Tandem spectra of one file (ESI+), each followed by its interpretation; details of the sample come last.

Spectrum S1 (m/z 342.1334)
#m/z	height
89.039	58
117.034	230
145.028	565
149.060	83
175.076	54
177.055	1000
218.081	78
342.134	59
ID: Fragment formulas: 177.055 C10H9O3+, 149.060 C9H9O2+, 145.028 C9H5O2+, 117.034 C8H5O+. Composition C19H20NO5+; not identified further. Estimated probability 1.00. CE 27.5.

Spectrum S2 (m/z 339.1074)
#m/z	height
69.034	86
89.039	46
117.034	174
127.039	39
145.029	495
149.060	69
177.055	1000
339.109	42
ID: Peaks explained: 177.055 C10H9O3+, 145.029 C9H5O2+. Composition C16H19O8+; not identified further. Class: Cinnamic acids and derivatives. Estimated probability 1.00. CE 27.5.

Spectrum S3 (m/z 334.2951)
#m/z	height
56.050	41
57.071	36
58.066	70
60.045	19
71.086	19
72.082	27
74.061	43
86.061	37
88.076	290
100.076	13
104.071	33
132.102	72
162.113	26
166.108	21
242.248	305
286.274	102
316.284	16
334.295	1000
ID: Assigned ions: 286.274 C17H36NO2+, 242.248 C15H32NO+, 132.102 C6H14NO2+, 88.076 C4H10NO+. Composition C18H40NO4+; not identified further. Class: Organonitrogen compounds. Estimated probability 0.97. CE 27.5.

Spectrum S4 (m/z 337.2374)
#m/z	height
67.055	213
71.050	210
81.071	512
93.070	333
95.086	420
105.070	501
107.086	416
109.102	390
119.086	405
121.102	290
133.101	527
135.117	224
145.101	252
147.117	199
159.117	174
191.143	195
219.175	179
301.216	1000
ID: Fragments: 301.216 C20H29O2+, 133.101 C10H13+. Composition C20H33O4+; not identified further. Estimated probability 1.00. CE 27.5.

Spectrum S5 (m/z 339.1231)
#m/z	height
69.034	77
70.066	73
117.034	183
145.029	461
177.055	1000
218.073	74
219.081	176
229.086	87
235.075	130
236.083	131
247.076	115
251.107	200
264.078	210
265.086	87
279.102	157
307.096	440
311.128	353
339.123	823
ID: Composition C20H19O5+; not identified further. Estimated probability 1.00. CE 27.5.

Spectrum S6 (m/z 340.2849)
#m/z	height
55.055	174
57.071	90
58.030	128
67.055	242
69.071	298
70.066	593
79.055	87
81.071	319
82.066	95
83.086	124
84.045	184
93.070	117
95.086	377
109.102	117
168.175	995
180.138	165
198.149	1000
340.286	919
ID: Composition C20H38NO3+; not identified further. Estimated probability 0.99. CE 27.5.

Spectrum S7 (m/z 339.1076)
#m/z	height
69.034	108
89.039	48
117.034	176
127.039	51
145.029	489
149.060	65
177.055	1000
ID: Composition C16H19O8+; not identified further. Class: Cinnamic acids and derivatives. Estimated probability 1.00. CE 27.5.

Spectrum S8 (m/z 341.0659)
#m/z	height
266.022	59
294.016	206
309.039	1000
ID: Tentative composition C18H13O7+. Estimated probability 0.76. CE 27.5.

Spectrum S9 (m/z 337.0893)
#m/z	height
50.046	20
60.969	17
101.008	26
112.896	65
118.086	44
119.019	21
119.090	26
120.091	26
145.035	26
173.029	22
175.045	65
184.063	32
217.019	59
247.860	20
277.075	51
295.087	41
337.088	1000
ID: No confident match or formula. CE 27.5.

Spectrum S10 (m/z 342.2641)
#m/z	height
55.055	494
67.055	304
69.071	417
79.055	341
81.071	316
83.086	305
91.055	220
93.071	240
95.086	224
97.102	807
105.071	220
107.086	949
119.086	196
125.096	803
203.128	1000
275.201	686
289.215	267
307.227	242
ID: Fragment formulas: 203.128 C10H19O4+, 107.086 C8H11+, 97.102 C7H13+. C19H36NO4+; most likely C19H32O4 as [M+NH4]+. No structure assigned. Estimated probability 0.95. CE 27.5.

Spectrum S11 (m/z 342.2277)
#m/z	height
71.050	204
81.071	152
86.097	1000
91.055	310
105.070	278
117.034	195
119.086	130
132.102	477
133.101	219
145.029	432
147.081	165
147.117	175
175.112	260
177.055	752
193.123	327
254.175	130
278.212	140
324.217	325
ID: C18H32NO5+; most likely C18H31NO5 as [M+H]+. No structure assigned. Class: Carboxylic acids and derivatives. Estimated probability 0.93. CE 27.5.

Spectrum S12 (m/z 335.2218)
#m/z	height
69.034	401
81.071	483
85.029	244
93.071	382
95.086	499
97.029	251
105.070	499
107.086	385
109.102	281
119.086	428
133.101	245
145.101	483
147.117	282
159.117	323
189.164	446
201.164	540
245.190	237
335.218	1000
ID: Unknown. CE 27.5.

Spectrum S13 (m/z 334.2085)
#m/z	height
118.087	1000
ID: Unassigned. CE 27.5.

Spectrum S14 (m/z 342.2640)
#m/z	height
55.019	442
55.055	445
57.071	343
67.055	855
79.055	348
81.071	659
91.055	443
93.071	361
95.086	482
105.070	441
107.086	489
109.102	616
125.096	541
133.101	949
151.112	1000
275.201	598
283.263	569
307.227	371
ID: C19H36NO4+; most likely C19H32O4 as [M+NH4]+. No structure assigned. Estimated probability 0.99. CE 27.5.

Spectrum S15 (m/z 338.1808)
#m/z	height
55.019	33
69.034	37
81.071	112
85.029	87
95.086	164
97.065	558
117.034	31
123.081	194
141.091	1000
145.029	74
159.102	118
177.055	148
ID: C14H28NO8+; most likely C14H24O8 as [M+NH4]+. No structure assigned. Estimated probability 0.99. CE 27.5.

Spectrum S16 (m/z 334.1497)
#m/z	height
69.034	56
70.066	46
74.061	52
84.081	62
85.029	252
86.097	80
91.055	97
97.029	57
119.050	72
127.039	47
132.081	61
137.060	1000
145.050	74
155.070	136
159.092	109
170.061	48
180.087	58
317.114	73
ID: Composition C14H24NO8+; not identified further. Class: Organooxygen compounds. Estimated probability 1.00. CE 27.5.

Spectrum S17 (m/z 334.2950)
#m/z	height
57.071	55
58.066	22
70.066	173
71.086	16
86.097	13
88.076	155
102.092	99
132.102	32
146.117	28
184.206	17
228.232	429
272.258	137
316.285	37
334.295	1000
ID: C18H40NO4+; most likely C18H39NO4 as [M+H]+. No structure assigned. Class: Organonitrogen compounds. Estimated probability 0.91. CE 27.5.
Possible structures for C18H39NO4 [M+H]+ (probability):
CCCCCCCCCCN(CCO)CCOCCOCCO (in silico) 17%
not listed 83%

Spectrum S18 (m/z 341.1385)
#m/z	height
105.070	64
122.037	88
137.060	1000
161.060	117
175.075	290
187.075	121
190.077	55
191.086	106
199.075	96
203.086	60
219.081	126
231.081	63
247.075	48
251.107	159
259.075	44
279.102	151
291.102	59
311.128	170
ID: Main product ions: 311.128 C19H19O4+, 251.107 C17H15O2+, 175.075 C11H11O2+, 137.060 C8H9O2+. Composition C20H21O5+; not identified further. Estimated probability 1.00. CE 27.5.

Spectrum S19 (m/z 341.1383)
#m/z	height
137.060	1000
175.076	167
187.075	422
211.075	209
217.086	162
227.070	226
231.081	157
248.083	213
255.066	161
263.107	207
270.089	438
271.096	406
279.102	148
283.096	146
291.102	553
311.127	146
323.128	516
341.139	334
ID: Composition C20H21O5+; not identified further. Class: Furanoid lignans. Estimated probability 1.00. CE 27.5.

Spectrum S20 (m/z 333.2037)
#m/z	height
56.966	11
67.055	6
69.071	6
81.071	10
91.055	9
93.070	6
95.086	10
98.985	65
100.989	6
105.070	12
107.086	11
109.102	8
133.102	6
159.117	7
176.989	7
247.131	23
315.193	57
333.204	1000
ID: C18H30NaO4+; most likely C18H30O4 as [M+Na]+. No structure assigned. Estimated probability 0.95. CE 27.5.

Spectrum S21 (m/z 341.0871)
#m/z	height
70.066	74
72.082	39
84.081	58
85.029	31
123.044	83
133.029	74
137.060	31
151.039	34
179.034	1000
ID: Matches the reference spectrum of Esculin. Formula C15H16O9, ion [M+H]+, structure O=c1ccc2cc(OC3OC(CO)C(O)C(O)C3O)c(O)cc2o1. Alternative with the same formula: Cichoriin (O=c1ccc2cc(O)c(OC3OC(CO)C(O)C(O)C3O)cc2o1). Belongs to Phenylpropanoids and polyketides > Coumarins and derivatives. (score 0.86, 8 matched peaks). CE 27.5.

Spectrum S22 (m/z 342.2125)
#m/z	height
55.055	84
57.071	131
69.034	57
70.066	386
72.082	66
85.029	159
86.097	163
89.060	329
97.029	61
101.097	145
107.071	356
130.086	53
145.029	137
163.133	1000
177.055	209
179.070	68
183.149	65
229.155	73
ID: Composition C14H32NO8+; not identified further. Class: Organooxygen compounds. Estimated probability 1.00. CE 27.5.

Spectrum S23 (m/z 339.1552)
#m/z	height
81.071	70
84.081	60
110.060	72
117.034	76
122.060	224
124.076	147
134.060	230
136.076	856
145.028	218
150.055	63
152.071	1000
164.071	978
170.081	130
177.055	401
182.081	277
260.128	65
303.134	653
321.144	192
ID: Composition C16H23N2O6+; not identified further. Estimated probability 0.93. CE 27.5.

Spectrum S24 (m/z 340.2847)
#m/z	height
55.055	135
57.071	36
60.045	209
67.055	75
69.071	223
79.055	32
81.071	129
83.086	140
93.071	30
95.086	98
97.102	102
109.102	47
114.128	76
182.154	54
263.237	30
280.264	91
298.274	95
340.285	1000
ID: Assigned ions: 83.086 C6H11+, 69.071 C5H9+, 60.045 C2H6NO+. Composition C20H38NO3+; not identified further. Estimated probability 0.99. CE 27.5.

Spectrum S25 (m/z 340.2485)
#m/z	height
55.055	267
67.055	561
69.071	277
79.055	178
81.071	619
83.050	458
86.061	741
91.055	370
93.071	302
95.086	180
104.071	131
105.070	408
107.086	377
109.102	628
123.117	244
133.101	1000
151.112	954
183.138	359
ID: Composition C19H34NO4+; not identified further. Estimated probability 1.00. CE 27.5.

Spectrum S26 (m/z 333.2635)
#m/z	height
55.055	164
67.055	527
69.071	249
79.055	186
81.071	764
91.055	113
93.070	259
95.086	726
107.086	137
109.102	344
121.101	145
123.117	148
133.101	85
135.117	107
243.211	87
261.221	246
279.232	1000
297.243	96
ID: C18H37O5+; most likely C18H36O5 as [M+H]+. No structure assigned. Class: Fatty Acyls. Estimated probability 0.98. CE 27.5.
Possible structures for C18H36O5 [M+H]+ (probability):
CCCCCC(O)C(O)CC(O)CCCCCCCCC(=O)O (in silico) 5%
9,10,13-trihydroxystearic acid, CCCCCC(O)CCC(O)C(O)CCCCCCCC(=O)O 4%
9,12,13-trihydroxyoctadecanoic acid, CCCCCC(O)C(O)CCC(O)CCCCCCCC(=O)O (in silico) 3%
not listed 88%

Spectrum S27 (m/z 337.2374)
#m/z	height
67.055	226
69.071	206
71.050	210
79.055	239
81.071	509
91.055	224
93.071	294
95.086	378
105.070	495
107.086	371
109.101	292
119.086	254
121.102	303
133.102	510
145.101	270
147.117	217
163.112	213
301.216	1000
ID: Composition C20H33O4+; not identified further. Estimated probability 1.00. CE 27.5.
Possible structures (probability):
Prostaglandin A1, CCCCCC(O)C=CC1C=CC(=O)C1CCCCCCC(=O)O as [M+H]+ 6%
15-ketoprostaglandin F1alpha, CCCCCC(=O)C=CC1C(O)CC(O)C1CCCCCCC(=O)O as [M+H-H2O]+ 4%
not listed 90%

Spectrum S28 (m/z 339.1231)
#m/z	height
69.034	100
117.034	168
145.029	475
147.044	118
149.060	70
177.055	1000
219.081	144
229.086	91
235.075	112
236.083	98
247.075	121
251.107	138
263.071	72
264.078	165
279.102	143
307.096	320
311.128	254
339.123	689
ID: Composition C20H19O5+; not identified further. Estimated probability 1.00. CE 27.5.

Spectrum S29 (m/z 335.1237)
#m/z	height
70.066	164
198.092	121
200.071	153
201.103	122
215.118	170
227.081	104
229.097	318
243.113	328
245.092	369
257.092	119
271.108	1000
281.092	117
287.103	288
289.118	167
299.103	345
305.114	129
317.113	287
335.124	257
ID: Main product ions: 271.108 C15H15N2O3+, 245.092 C13H13N2O3+. C16H19N2O6+; most likely C16H18N2O6 as [M+H]+. No structure assigned. Estimated probability 0.83. CE 27.5.

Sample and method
Source given for the study: Bassia scoparia
MS platform: Q Exactive
Dataset: Reference metabolome of Bassia scoparia, several tissues, redundant spectra removed
